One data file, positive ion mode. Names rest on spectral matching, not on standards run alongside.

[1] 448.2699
133.0647=1.00 = C9H9O+
448.2684=0.41 = C25H38NO6+ (precursor)
430.2600=0.26 = C25H36NO5+ loss of H2O
206.1010=0.25
178.0862=0.18 = C10H12NO2+
134.0657=0.16
105.0694=0.12 = C8H9+
412.2460=0.12 = C25H34NO4+ loss of 2 H2O
188.0919=0.12 = C8H14NO4+
400.2490=0.11 = C24H34NO4+ loss of CH4O2
421.2681=0.11
297.1327=0.10 = C15H21O6+ loss of C10H17N
375.2625=0.09
116.0690=0.09
129.0703=0.08 = C10H9+
267.1799=0.07 = C12H27O6+ loss of C13H11N
98.0598=0.07 = C5H8NO+
297.1851=0.07 = C20H25O2+ loss of C5H13NO4
445.2664=0.07
190.0864=0.06 = C11H12NO2+
357.2568=0.06
128.0707=0.06 = C6H10NO2+
Result: Ion formula probably C25H38NO6+. tR 6.0 min.

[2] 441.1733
397.1835=1.00 = C18H30NaO8+ loss of CO2
441.1735=0.87 = C19H30NaO10+ (precursor)
289.0557=0.39 = C11H13O9+ loss of C8H17NaO
355.1722=0.29 = C16H28NaO7+ loss of C3H2O3
398.1834=0.21
193.1197=0.13 = C10H18NaO2+
439.2274=0.12
245.0623=0.11 = C8H14NaO7+ loss of C11H16O3
356.1741=0.10
379.1696=0.05
185.0427=0.04 = C6H10NaO5+
129.1051=0.04
423.1662=0.04
131.0536=0.03
139.0750=0.03
337.1595=0.03
Result: C19H30NaO10+; most likely C19H30O10 as [M+Na]+. No structure assigned. tR 4.1 min.

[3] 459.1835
415.1945=1.00 = C18H32NaO9+ loss of CO2
459.1841=0.86 = C19H32NaO11+ (precursor)
373.1826=0.32 = C16H30NaO8+ loss of C3H2O3
289.0530=0.24 = C9H14NaO9+ loss of C10H18O2
416.1978=0.18
211.1295=0.16 = C10H20NaO3+
245.0646=0.13 = C10H13O7+
355.1758=0.06 = C18H27O7+ loss of CH5NaO4
374.1853=0.05
193.1201=0.05 = C10H18NaO2+
413.1781=0.05 = C18H30NaO9+ loss of CH2O2
177.0549=0.04 = C10H9O3+
397.1784=0.04
129.1029=0.04
229.1531=0.04
153.1265=0.03
243.0459=0.03
227.0539=0.03
441.1768=0.03
417.1981=0.03
457.1709=0.03
135.1156=0.03
Result: C19H32NaO11+; most likely C19H32O11 as [M+Na]+. No structure assigned. tR 3.4 min.

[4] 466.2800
466.2802=1.00 = C25H40NO7+ (precursor)
214.1808=0.11 = C12H24NO2+
206.1023=0.11 = C8H16NO5+
464.2618=0.09
294.2058=0.07 = C17H28NO3+ loss of C8H12O4
448.2729=0.06
430.2592=0.06 = C25H36NO5+ loss of 2 H2O
384.2559=0.05
276.2014=0.04
163.0746=0.04 = C10H11O2+
278.2094=0.03
187.0770=0.03
296.2196=0.03
360.2161=0.02 = C21H30NO4+ loss of C4H10O3
170.0827=0.02
98.0619=0.02
87.0444=0.02 = C4H7O2+
388.2479=0.02 = C23H34NO4+ loss of C2H6O3
402.2638=0.02 = C24H36NO4+ loss of CH2O2 + H2O
449.2733=0.02
217.0859=0.02 = C13H13O3+
234.1087=0.02
Result: The ion is C25H40NO7+. tR 4.9 min.

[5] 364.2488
346.2368=1.00 = C21H32NO3+ loss of H2O
260.2018=0.72 = C17H26NO+ loss of C4H8O3
364.2476=0.31 = C21H34NO4+ (precursor)
119.0490=0.29 = C8H7O+
318.2431=0.20 = C20H32NO2+ loss of CH2O2
292.1899=0.17 = C17H26NO3+ loss of C4H8O
347.2400=0.15
261.2045=0.15
266.1747=0.15 = C15H24NO3+ loss of C6H10O
232.1725=0.10
220.1695=0.09 = C14H22NO+ loss of C7H12O3
203.0517=0.09
238.1775=0.07
280.1913=0.07 = C16H26NO3+ loss of C5H8O
206.1542=0.07 = C13H20NO+ loss of C8H14O3
232.2075=0.07
175.0996=0.06
210.1852=0.06 = C13H24NO+ loss of C8H10O3
290.2072=0.06
293.1930=0.06
146.0580=0.06
87.0436=0.05 = C4H7O2+
Result: C21H34NO4+; most likely C21H33NO4 as [M+H]+. No structure assigned. tR 6.0 min.
Candidates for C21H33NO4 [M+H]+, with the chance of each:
  CCCCCC(O)C=CC1=C(CC=CCCCC(=O)O)C(C)N(C)C1=O (0.07)
  CCC#CCC(C)C(O)C=CC1CCC(=O)N1CCCCCCC(=O)O (0.06)
  other (0.87)

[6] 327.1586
137.0592=1.00 = C8H9O2+ from *Cc1ccc(O)c(OC)c1
163.0760=0.39 = C10H11O2+ loss of C10H12O2
131.0483=0.19 = C9H7O+ loss of C11H16O3
151.0758=0.16 = C9H11O2+ loss of C11H12O2
133.0616=0.12
138.0644=0.10
121.1014=0.10
145.0662=0.09
175.0739=0.08
105.0683=0.07
103.0524=0.07
187.0759=0.06 = C12H11O2+ loss of C8H12O2
189.0526=0.06
135.0791=0.05
129.1051=0.05
263.1057=0.05 = C18H15O2+ loss of C2H8O2
295.1322=0.05 = C19H19O3+ loss of CH4O
203.1049=0.04
164.0797=0.04
91.0533=0.04 = C7H7+ benzyl/tropylium
157.0728=0.04
123.0810=0.04 = C8H11O+
Result: C20H26O6, seen as [M+H-2H2O]+. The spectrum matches Secoisolariciresinol, COc1cc(CC(CO)C(CO)Cc2ccc(O)c(OC)c2)ccc1O (MSI level 2). (Dibenzylbutane lignans). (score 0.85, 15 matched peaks). tR 3.7 min.

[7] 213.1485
81.0704=1.00 = C6H9+ loss of C6H12O3
79.0545=0.72 = C6H7+ loss of C6H14O3
91.0540=0.66 = C7H7+ loss of C5H14O3
93.0701=0.56 = C7H9+ loss of C5H12O3
95.0852=0.49 = C7H11+ loss of C5H10O3
107.0849=0.48 = C8H11+ loss of C4H10O3
131.0841=0.44
105.0693=0.33 = C8H9+ loss of C4H12O3
133.1014=0.31 = C10H13+ loss of C2H8O3
149.1332=0.30 = C11H17+ loss of CH2O2 + H2O
95.0491=0.28 = C6H7O+ loss of C6H14O2
105.0444=0.28
117.0683=0.21
121.1027=0.16
159.1152=0.15
67.0543=0.14 = C5H7+ loss of C7H14O3
97.0620=0.14
83.0490=0.12 = C5H7O+ loss of C7H14O2
135.1172=0.09 = C10H15+ loss of C2H6O3
83.0863=0.09 = C6H11+ loss of C6H10O3
108.0910=0.08
94.0729=0.08
Result: The ion is C12H21O3+. tR 5.2 min.
Candidates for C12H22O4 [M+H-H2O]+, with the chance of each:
  Dodecanedioic acid, O=C(O)CCCCCCCCCCC(=O)O (0.13)
  other (0.87)

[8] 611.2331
137.0593=1.00 = C8H9O2+
163.0748=0.38 = C10H11O2+
327.1587=0.28 = C20H23O4+
295.1327=0.23 = C19H19O3+
133.0643=0.17 = C9H9O+
203.1062=0.13 = C13H15O2+
127.0395=0.12 = C6H7O3+
151.0752=0.11 = C9H11O2+
138.0632=0.10
133.0857=0.08 = C6H13O3+
159.0278=0.07 = C6H7O5+
145.0502=0.06 = C6H9O4+
328.1635=0.06
189.0906=0.05 = C12H13O2+
296.1346=0.05
231.0489=0.05 = C9H11O7+
175.0756=0.05 = C11H11O2+
89.0607=0.04
351.1628=0.04
109.0285=0.04
177.0924=0.04
219.1022=0.03
Result: C29H39O14+; most likely C29H38O14 as [M+H]+. No structure assigned. Class: Lignan glycosides. tR 3.9 min.
Candidates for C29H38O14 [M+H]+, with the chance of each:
  COc1cc(CC(CO)C(COC2OC(COC(=O)CC(=O)O)C(O)C(O)C2O)Cc2ccc(O)c(OC)c2)ccc1O (in silico) (0.18)
  other (0.82)

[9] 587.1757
321.1124=1.00 = C20H17O4+
289.0857=0.32 = C19H13O3+
309.1120=0.23 = C19H17O4+
322.1158=0.16
261.0905=0.16 = C18H13O2+
290.0914=0.12
277.0878=0.10
306.0893=0.10
307.0934=0.05
257.0603=0.05
145.0589=0.04
249.0917=0.04 = C17H13O2+
339.1218=0.04
291.0973=0.04
310.1169=0.04
278.0974=0.03
262.0958=0.03
127.0399=0.03
294.0907=0.03
274.0645=0.03
187.0769=0.02
323.1179=0.02
Result: The ion is C29H31O13+. tR 4.3 min.

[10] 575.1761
137.0593=1.00 = C8H9O2+
297.1122=0.62 = C18H17O4+
147.0444=0.38 = C9H7O2+
277.0863=0.38 = C18H13O3+
161.0600=0.36 = C10H9O2+
309.1126=0.32 = C19H17O4+
298.1181=0.19
173.0603=0.16 = C11H9O2+
265.0865=0.11 = C17H13O3+
127.0384=0.10 = C6H7O3+
138.0638=0.10
279.1015=0.10 = C18H15O3+
251.1049=0.09
185.0588=0.08 = C12H9O2+
162.0649=0.07
131.0466=0.07
310.1147=0.06
280.1068=0.06
479.1900=0.06
291.1008=0.06 = C19H15O3+
249.0914=0.06 = C17H13O2+
247.0746=0.05 = C17H11O2+
Result: The ion is C28H31O13+. tR 3.6 min.

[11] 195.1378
81.0700=1.00 = C6H9+ loss of C6H10O2
91.0544=0.89 = C7H7+ loss of C5H12O2
138.0662=0.82
79.0545=0.67 = C6H7+ loss of C6H12O2
93.0698=0.64 = C7H9+ loss of C5H10O2
107.0852=0.59 = C8H11+ loss of C4H8O2
105.0700=0.56 = C8H9+ loss of C4H10O2
105.0449=0.38
131.0860=0.35 = C10H11+ loss of C2H8O2
133.1013=0.31 = C10H13+ loss of C2H6O2
135.1182=0.29
95.0859=0.28 = C7H11+ loss of C5H8O2
95.0489=0.25 = C6H7O+ loss of C6H12O
117.0696=0.24 = C9H9+ loss of C3H10O2
67.0549=0.22 = C5H7+ loss of C7H12O2
149.1330=0.16 = C11H17+ loss of CH2O2
110.0725=0.14
115.0543=0.14 = C9H7+ loss of C3H12O2
77.0393=0.14 = C6H5+ loss of C6H14O2
159.1165=0.13 = C12H15+ loss of 2 H2O
83.0502=0.13
129.0703=0.11 = C10H9+ loss of C2H10O2
Result: The ion is C12H19O2+. tR 5.2 min.

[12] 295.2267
151.1109=1.00 = C10H15O+ loss of C8H16O2
165.1273=0.59 = C11H17O+ loss of C7H14O2
147.1171=0.52 = C11H15+ loss of C7H16O3
277.2166=0.51 = C18H29O2+ loss of H2O
105.0698=0.39 = C8H9+ loss of C10H22O3
107.0852=0.39 = C8H11+ loss of C10H20O3
163.1114=0.37 = C11H15O+ loss of C7H16O2
93.0698=0.35 = C7H9+
121.1003=0.34 = C9H13+ loss of C9H18O3
133.1015=0.34 = C10H13+ loss of C8H18O3
119.0851=0.33 = C9H11+ loss of C9H20O3
95.0858=0.31 = C7H11+
81.0699=0.29 = C6H9+
109.1005=0.27 = C8H13+ loss of C10H18O3
179.1420=0.26 = C12H19O+ loss of C6H12O2
161.1326=0.24 = C12H17+ loss of C6H14O3
145.1009=0.24 = C11H13+ loss of C7H18O3
91.0545=0.22 = C7H7+
135.1159=0.19 = C10H15+ loss of C8H16O3
125.0956=0.18 = C8H13O+ loss of C10H18O2
111.0799=0.18 = C7H11O+ loss of C11H20O2
149.0955=0.16 = C10H13O+ loss of C8H18O2
Result: The ion is C18H31O3+. tR 5.2 min.

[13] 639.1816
131.0488=1.00 = C9H7O+
163.0756=0.49 = C10H11O2+
161.0591=0.25 = C10H9O2+
121.0280=0.18 = C7H5O2+
179.0700=0.13 = C10H11O3+
291.1015=0.12 = C19H15O3+
185.0577=0.12 = C10H10NaO2+
501.1507=0.11 = C27H26NaO8+ loss of C7H6O3
132.0516=0.10
103.0537=0.09 = C8H7+
201.0519=0.08 = C10H10NaO3+
639.1822=0.08 = C34H32NaO11+ (precursor)
164.0781=0.07
133.0629=0.06 = C7H10NaO+
147.0432=0.05 = C9H7O2+
339.0834=0.05 = C17H16NaO6+
162.0627=0.05
323.1278=0.05 = C20H19O4+
502.1545=0.04
317.1017=0.04
292.1027=0.03
137.0592=0.02
Result: C34H32NaO11+; most likely C34H32O11 as [M+Na]+. No structure assigned. Class: Furanoid lignans. tR 5.8 min.
Candidates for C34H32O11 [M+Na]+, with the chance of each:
  COc1cc(C(O)C(COC(=O)c2ccc(O)cc2)Oc2ccc(C=CCOC(=O)c3ccc(O)cc3)cc2OC)ccc1O (in silico) (0.16)
  COc1ccc(C(O)C(COC(=O)c2ccc(O)cc2)Oc2ccc(C=CCOC(=O)c3ccc(O)cc3)cc2OC)cc1O (in silico) (0.08)
  other (0.76)

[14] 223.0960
177.0907=1.00 = C11H13O2+ loss of CH2O2
205.0861=0.74 = C12H13O3+ loss of H2O
190.0614=0.27 = C11H10O3+•
147.0444=0.23 = C9H7O2+ loss of C3H8O2
162.0679=0.23 = C10H10O2+•
146.0710=0.16
178.0955=0.14
147.0809=0.11 = C10H11O+ loss of C2H4O3
121.0646=0.10 = C8H9O+ loss of C4H6O3
145.0661=0.10
163.0736=0.09
119.0466=0.08
161.0594=0.08 = C10H9O2+ loss of C2H6O2
134.0718=0.08
131.0475=0.07
117.0692=0.07 = C9H9+ loss of C3H6O4
115.0515=0.06
223.0946=0.06 = C12H15O4+ (precursor)
91.0539=0.05 = C7H7+ loss of C5H8O4
132.0550=0.05
103.0571=0.05
206.0856=0.05
Result: C12H15O4+; most likely C12H14O4 as [M+H]+. No structure assigned. tR 4.4 min.
Candidates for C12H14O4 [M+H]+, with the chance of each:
  dimecrotic acid, COc1ccc(C(C)=CC(=O)O)c(OC)c1 (0.34)
  3-ethyl-5,7-dimethoxy-3H-2-benzofuran-1-one, CCC1OC(=O)c2c(OC)cc(OC)cc21 (0.09)
  COc1cc2c(c(OC)c1)C(=O)OC(C)C2 (0.05)
  5,7-dimethoxy-3,3-dimethyl-2-benzofuran-1-one, COc1cc(OC)c2c(c1)C(C)(C)OC2=O (0.03)
  other (0.49)

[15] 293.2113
133.1013=1.00 = C10H13+ loss of C8H16O3
107.0852=0.88 = C8H11+ loss of C10H18O3
105.0693=0.82 = C8H9+ loss of C10H20O3
119.0855=0.65 = C9H11+ loss of C9H18O3
275.2003=0.60 = C18H27O2+ loss of H2O
95.0852=0.60 = C7H11+ loss of C11H18O3
131.0847=0.51 = C10H11+ loss of C8H18O3
121.1012=0.49 = C9H13+ loss of C9H16O3
81.0704=0.49 = C6H9+
145.1014=0.48 = C11H13+ loss of C7H16O3
91.0546=0.44 = C7H7+
149.0965=0.44 = C10H13O+ loss of C8H16O2
151.1134=0.40
109.0639=0.37 = C7H9O+ loss of C11H20O2
93.0695=0.36 = C7H9+
135.1174=0.33 = C10H15+ loss of C8H14O3
135.0808=0.31 = C9H11O+ loss of C9H18O2
109.1015=0.31 = C8H13+ loss of C10H16O3
117.0709=0.30
147.1174=0.29 = C11H15+ loss of C7H14O3
163.1103=0.28
125.0956=0.26 = C8H13O+ loss of C10H16O2
Result: C18H29O3+; most likely C18H28O3 as [M+H]+. No structure assigned. tR 5.0 min.

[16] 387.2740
205.1311=1.00 = C10H18N2NaO+ loss of C10H18N2O
178.1203=0.17 = C9H17NNaO+
206.1340=0.10
196.1317=0.02
223.1405=0.02
179.1226=0.02
Result: The ion is C20H36N4NaO2+. tR 4.1 min.

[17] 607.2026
131.0489=1.00 = C9H7O+
163.0751=0.32 = C10H11O2+
161.0598=0.25 = C10H9O2+
132.0526=0.09
103.0540=0.09 = C8H7+
133.0640=0.07 = C9H9O+
137.0600=0.07 = C8H9O2+
164.0793=0.04
162.0626=0.04
147.0434=0.03
127.0371=0.03
105.0704=0.02
143.0621=0.02
191.0696=0.02
291.0990=0.02
297.1165=0.02
159.0302=0.02
187.0730=0.01
219.1029=0.01
311.1296=0.01
179.0722=0.01
175.0778=0.01
Result: The ion is C29H35O14+. tR 3.6 min.

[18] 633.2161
633.2169=1.00 = C29H38NaO14+ (precursor)
589.2256=0.56 = C28H38NaO12+ loss of CO2
385.1630=0.23
547.2152=0.18 = C26H36NaO11+ loss of C3H2O3
590.2315=0.18
386.1640=0.05
548.2235=0.04
591.2350=0.04
185.0444=0.03 = C8H9O5+
630.3192=0.03
127.0374=0.03 = C4H8NaO3+
163.0727=0.03 = C8H12NaO2+
133.0899=0.03
589.1475=0.03
229.1175=0.03
213.1582=0.02
605.1806=0.02 = C27H34NaO14+ loss of C2H4
427.1688=0.02
271.0374=0.02
110.0680=0.02
Result: C29H38NaO14+; most likely C29H38O14 as [M+Na]+. No structure assigned. tR 3.9 min.
Candidates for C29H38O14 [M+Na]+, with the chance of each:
  COc1cc(CC(CO)C(CO)Cc2ccc(OC3OC(COC(=O)CC(=O)O)C(O)C(O)C3O)c(OC)c2)ccc1O (in silico) (0.12)
  other (0.88)

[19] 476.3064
260.1127=1.00 = C11H18NO6+
123.1171=0.42 = C9H15+
216.1234=0.37 = C10H18NO4+
207.1375=0.35 = C13H19O2+
203.0555=0.20 = C8H11O6+
261.1146=0.14
225.1492=0.14 = C13H21O3+
474.2340=0.14
89.0595=0.11 = C4H9O2+
208.1414=0.10
133.0871=0.10
159.0650=0.09 = C7H11O4+
127.0397=0.08 = C6H7O3+
115.0391=0.08 = C5H7O3+
85.0274=0.08 = C4H5O2+
149.0987=0.07
159.0283=0.07 = C6H7O5+
189.1257=0.07
124.1204=0.06
286.1280=0.05
147.1177=0.05
177.1104=0.04
Result: The ion is C20H46NO11+. tR 3.6 min.

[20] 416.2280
202.1073=1.00 = C9H16NO4+
216.1229=0.53 = C10H18NO4+
145.0493=0.30 = C6H9O4+
123.1171=0.29 = C9H15+
416.2265=0.21 = C20H34NO8+ (precursor)
159.0649=0.20 = C7H11O4+
203.1093=0.10
115.0390=0.09 = C5H7O3+
102.0910=0.08 = C5H12NO+
217.1257=0.06
228.1242=0.05
81.0710=0.04
99.0449=0.04
84.0815=0.03
242.1385=0.03
101.0234=0.03
162.0768=0.03
124.1209=0.02
169.0490=0.02
153.1266=0.02
160.0665=0.02
128.1063=0.02
Result: C20H34NO8+; most likely C20H33NO8 as [M+H]+. No structure assigned. tR 3.5 min.
Candidates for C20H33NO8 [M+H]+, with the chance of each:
  COC(=O)CCC(=O)OC1CC(C)(C)N(CCOC(=O)CCC(=O)O)C(C)(C)C1 (in silico) (0.21)
  other (0.79)

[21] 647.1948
603.2062=1.00 = C28H36NaO13+ loss of CO2
647.1933=0.99 = C29H36NaO15+ (precursor)
399.1418=0.56
561.1979=0.42 = C28H33O12+ loss of CH3NaO3
604.2092=0.29
562.1958=0.14
393.1126=0.13
605.2123=0.09
629.1838=0.09 = C29H34NaO14+ loss of H2O
131.0509=0.08
400.1501=0.08
163.0751=0.08 = C10H11O2+
437.1099=0.07
444.3019=0.07
202.0581=0.07
407.1340=0.06 = C20H23O9+
219.0606=0.05
201.1255=0.05 = C12H18NaO+
451.1237=0.05 = C21H23O11+ loss of C8H13NaO4
585.1910=0.05 = C28H34NaO12+ loss of CH2O3
427.1424=0.04
630.1924=0.04
Result: C29H36NaO15+; most likely C29H36O15 as [M+Na]+. No structure assigned. tR 3.6 min.
Candidates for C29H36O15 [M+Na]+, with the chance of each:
  COc1cc(C=CCO)ccc1OC(CO)C(O)c1ccc(OC2OC(COC(=O)CC(=O)O)C(O)C(O)C2O)c(OC)c1 (in silico) (0.14)
  other (0.86)

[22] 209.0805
163.0753=1.00 = C10H11O2+ loss of CH2O2
191.0701=0.55 = C11H11O3+ loss of H2O
135.0800=0.21 = C9H11O+ loss of C2H2O3
148.0517=0.15 = C9H8O2+•
139.0754=0.13 = C8H11O2+ loss of C3H2O2
103.0541=0.12 = C8H7+ loss of C3H6O4
107.0491=0.10 = C7H7O+ loss of C4H6O3
164.0781=0.09
131.0487=0.09 = C9H7O+ loss of C2H6O3
164.0467=0.08
181.0851=0.08 = C10H13O3+ loss of CO
105.0700=0.08 = C8H9+ loss of C3H4O4
132.0565=0.07
149.0580=0.06
207.0648=0.06
192.0738=0.05
120.0572=0.05
158.0367=0.05
133.0643=0.04 = C9H9O+ loss of C2H4O3
209.0814=0.04 = C11H13O4+ (precursor)
176.0466=0.03
147.0437=0.03
Result: C11H13O4+; most likely C11H12O4 as [M+H]+. No structure assigned. Class: Benzopyrans. tR 5.3 min.
Candidates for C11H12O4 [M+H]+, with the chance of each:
  6-Methoxymellein, COc1cc(O)c2c(c1)CC(C)OC2=O (0.06)
  8-hydroxy-6-methoxy-5-methyl-3,4-dihydroisochromen-1-one, COc1cc(O)c2c(c1C)CCOC2=O (0.04)
  other (0.90)

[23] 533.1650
162.0671=1.00 = C10H10O2+•
323.0912=0.82 = C19H15O5+
161.0594=0.37 = C10H9O2+
341.1029=0.36 = C19H17O6+ loss of C7H12O6
177.0551=0.21 = C10H9O3+
324.0941=0.17
311.0909=0.15 = C18H15O5+
150.0670=0.13 = C9H10O2+•
163.0710=0.13
178.0627=0.09
137.0601=0.09 = C8H9O2+
147.0443=0.09 = C9H7O2+
291.0646=0.08 = C18H11O4+
163.0394=0.08 = C9H7O3+
342.1039=0.07
149.0584=0.07
187.0376=0.06
133.0659=0.04
133.0271=0.04
295.0979=0.03
325.0958=0.03
205.0504=0.03
Result: C26H29O12+; most likely C26H28O12 as [M+H]+. No structure assigned. tR 4.3 min.

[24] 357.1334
137.0594=1.00 = C8H9O2+
307.0955=0.54 = C19H15O4+ loss of CH6O2
277.0863=0.34 = C18H13O3+ loss of C2H8O3
247.0739=0.33 = C17H11O2+ loss of C3H10O4
219.0794=0.33 = C16H11O+ loss of C4H10O5
261.0914=0.30 = C18H13O2+ loss of C2H8O4
279.0991=0.29
289.0829=0.28
264.0772=0.24 = C17H12O3+•
263.0702=0.23 = C17H11O3+ loss of C3H10O3
246.0691=0.23
274.0620=0.21 = C18H10O3+•
165.0540=0.20 = C9H9O3+ loss of C11H12O3
175.0745=0.20 = C11H11O2+ loss of C9H10O4
161.0577=0.19
235.0749=0.19 = C16H11O2+ loss of C4H10O4
294.0866=0.19
236.0817=0.18
275.0689=0.18 = C18H11O3+ loss of C2H10O3
248.0811=0.15
278.0949=0.15
218.0718=0.14 = C16H10O+•
Result: The ion is C20H21O6+. May be an in-source fragment. tR 4.0 min.

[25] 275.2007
105.0695=1.00 = C8H9+ loss of C10H18O2
133.1009=0.85 = C10H13+ loss of C8H14O2
119.0856=0.67 = C9H11+ loss of C9H16O2
275.2016=0.49 = C18H27O2+ (precursor)
131.0849=0.47 = C10H11+ loss of C8H16O2
91.0547=0.42 = C7H7+ loss of C11H20O2
147.1153=0.29
145.1010=0.27 = C11H13+ loss of C7H14O2
93.0699=0.26 = C7H9+ loss of C11H18O2
117.0696=0.21 = C9H9+ loss of C9H18O2
81.0698=0.21 = C6H9+ loss of C12H18O2
107.0854=0.20 = C8H11+ loss of C10H16O2
163.1120=0.17 = C11H15O+ loss of C7H12O
159.1155=0.16
121.0988=0.14
149.0970=0.13
161.1337=0.13
95.0852=0.13 = C7H11+ loss of C11H16O2
109.1003=0.13 = C8H13+ loss of C10H14O2
151.1119=0.11 = C10H15O+ loss of C8H12O
79.0562=0.11
135.0800=0.11 = C9H11O+ loss of C9H16O
Result: The ion is C18H27O2+. Class: Fatty Acyls. tR 5.0 min.

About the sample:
Source given for the study: food metagenome
MS platform: maXis
Study design: Untargeted LC-MS/MS metabolomics of non-fermented liquid foods and beverages such as sauces, juices, milks and sodas, from the Global FoodOmics project. Samples are ethanol extracts of diverse food items, with blanks and a standard mix as controls.
This injection: extract: ethanol; method: C18 RP-UHPLC, positive mode, maXis Impact; material: Carrot_juice
Data set: GFOP - Food - Plate8 normalLQ
